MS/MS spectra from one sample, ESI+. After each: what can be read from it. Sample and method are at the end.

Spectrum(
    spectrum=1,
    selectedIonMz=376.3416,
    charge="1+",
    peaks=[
    (71.0880,4),
    (95.0857,5,"C7H11+"),
    (267.2686,22,"C18H35O+"),
    (285.2797,7,"C18H37O2+ loss of C3H9NO2"),
    (341.3062,100,"C21H41O3+ loss of H2O + NH3"),
    (359.3160,65,"C21H43O4+ loss of NH3"),
    (376.3443,14,"C21H46NO4+ precursor")
]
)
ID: C21H46NO4+; most likely C21H42O4 as [M+NH4]+. No structure assigned. Estimated probability 1.00. Eluted at 3.7 min.

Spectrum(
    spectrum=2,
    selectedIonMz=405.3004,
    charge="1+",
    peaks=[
    (57.0688,8),
    (71.0882,16),
    (113.1340,9),
    (149.0235,61,"C8H5O3+"),
    (241.0276,11),
    (275.1636,6,"C17H23O3+"),
    (293.1819,6),
    (306.1698,6),
    (322.2105,6),
    (405.3000,100,"C25H41O4+ precursor")
]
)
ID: Composition C25H41O4+; not identified further. Estimated probability 0.97. Eluted at 4.3 min.
Structure candidates for C25H40O4 [M+H]+, most likely first: CC(C)CCCCCCOC(=O)c1ccccc1C(=O)OCCCCCC(C)C, p=13%; 2-O-(6-methylheptyl) 1-O-nonyl benzene-1,2-dicarboxylate, CCCCCCCCCOC(=O)c1ccccc1C(=O)OCCCCCC(C)C, p=4%; 2-(14-methylhexadecoxycarbonyl)benzoic acid, CCC(C)CCCCCCCCCCCCCOC(=O)c1ccccc1C(=O)O, p=3%; 2-(15-methylhexadecoxycarbonyl)benzoic acid, CC(C)CCCCCCCCCCCCCCOC(=O)c1ccccc1C(=O)O, p=3%; other, p=77%

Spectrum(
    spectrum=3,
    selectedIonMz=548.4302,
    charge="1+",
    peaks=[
    (165.0903,22,"C10H13O2+"),
    (265.1062,43,"C14H17O5+"),
    (431.3875,23,"C29H51O2+"),
    (513.3936,8,"C33H53O4+ loss of H2O + NH3"),
    (531.4028,100,"C33H55O5+ loss of NH3"),
    (548.4307,34,"C33H58NO5+ precursor")
]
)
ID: vitamin e succinate, Cc1c(C)c2c(c(C)c1OC(=O)CCC(=O)O)CCC(C)(CCCC(C)CCCC(C)CCCC(C)C)O2 or a close isomer (C33H54O5, [M+NH4]+). Likely class: Prenol lipids. Estimated probability 0.91. Eluted at 4.5 min.
Structure candidates for C33H54O5 [M+NH4]+, most likely first: vitamin e succinate, Cc1c(C)c2c(c(C)c1OC(=O)CCC(=O)O)CCC(C)(CCCC(C)CCCC(C)CCCC(C)C)O2, p=91%; other, p=9%

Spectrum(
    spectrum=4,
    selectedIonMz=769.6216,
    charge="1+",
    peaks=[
    (184.0732,100,"C5H15NO4P+"),
    (185.0777,21),
    (186.0781,9),
    (579.5396,6),
    (580.5372,59),
    (628.5312,26),
    (731.5988,12),
    (732.6089,10),
    (753.5860,8),
    (754.5837,18)
]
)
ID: The ion is best explained as C44H86N2O6P+. Eluted at 6.4 min.

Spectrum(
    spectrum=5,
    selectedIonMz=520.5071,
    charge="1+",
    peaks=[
    (236.2368,8,"C16H30N+"),
    (252.2636,7),
    (264.2697,82,"C18H34N+"),
    (282.2816,11),
    (502.5053,12),
    (520.5073,100,"C34H66NO2+ precursor")
]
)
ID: ceramide; Cer 18:1;O2/16:0; C34H67NO3; [M+H-H2O]+. Double-bond positions are not determined. Eluted at 6.8 min.

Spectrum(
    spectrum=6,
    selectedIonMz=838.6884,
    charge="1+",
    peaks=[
    (493.4249,4,"C31H57O4+"),
    (517.4275,3,"C33H57O4+"),
    (599.5015,4,"C39H67O4+"),
    (623.4987,4),
    (761.5088,15),
    (773.5417,9),
    (779.6090,4),
    (791.5551,7),
    (821.6666,5,"C53H89O6+ loss of NH3"),
    (838.6866,100,"C53H92NO6+ precursor")
]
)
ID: Formula only (level 4): ion C53H92NO6+; adduct uncertain. Eluted at 9.5 min.

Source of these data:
Species: Homo sapiens
This injection: treatment: rest; material: plasma; clinical group: scleroderma, high risk, normal pulmonary pressures; method: reversed-phase LC-MS, positive mode, QTOF
Dataset: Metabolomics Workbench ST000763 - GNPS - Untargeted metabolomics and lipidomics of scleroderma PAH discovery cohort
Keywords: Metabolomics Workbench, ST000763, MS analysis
